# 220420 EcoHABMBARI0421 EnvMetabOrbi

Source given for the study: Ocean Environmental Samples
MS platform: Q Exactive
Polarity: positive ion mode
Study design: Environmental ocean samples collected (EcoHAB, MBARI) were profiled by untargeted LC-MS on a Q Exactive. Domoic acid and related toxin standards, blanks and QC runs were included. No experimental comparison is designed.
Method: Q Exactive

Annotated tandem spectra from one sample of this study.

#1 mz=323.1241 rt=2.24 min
166.0978;129, 261.1245;84 "C14H17N2O3+ loss of CH2O3", 277.1189;244 "C14H17N2O4+ loss of CH2O2", 287.1021;88, 291.0984;100 "C14H15N2O5+ loss of CH4O", 305.1137;420 "C15H17N2O5+ loss of H2O", 305.1495;208, 306.0964;106, 306.1456;115, 323.1247;999 "precursor"
Annotation?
The ion is C15H19N2O6+.

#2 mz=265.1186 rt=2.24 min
177.0545;56 "C10H9O3+ loss of C3H8N2O", 205.0490;101 "C11H9O4+ loss of C2H8N2", 219.1142;86 "C12H15N2O2+ loss of CH2O2", 220.0953;52, 221.1286;55 "C12H17N2O2+ loss of CO2", 247.0572;96, 247.1081;259 "C13H15N2O3+ loss of H2O", 247.1439;113, 248.0914;74 "C13H14NO4+ loss of NH3", 265.1191;999 "precursor"
Annotation?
The ion is C13H17N2O4+.
Candidates, with the chance of each: N=C1CCCC(=O)C1=C(O)CC1CC(=O)NC(=O)C1 as [M+H]+: 6% | NC(CC1(C(=O)C(N)CC(=O)O)C=CC=CC1)C(=O)O as [M+H-H2O]+: 4% | none of these: 90%

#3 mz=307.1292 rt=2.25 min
245.1296;42 "C14H17N2O2+ loss of CH2O3", 247.1084;47 "C13H15N2O3+ loss of C2H4O2", 261.1231;71 "C14H17N2O3+ loss of CH2O2", 262.1059;47, 275.1036;84 "C14H15N2O4+ loss of CH4O", 289.0812;41, 289.1186;270 "C15H17N2O4+ loss of H2O", 289.1545;52, 290.1008;66, 307.1304;999 "precursor"
What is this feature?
The ion is C15H19N2O5+.
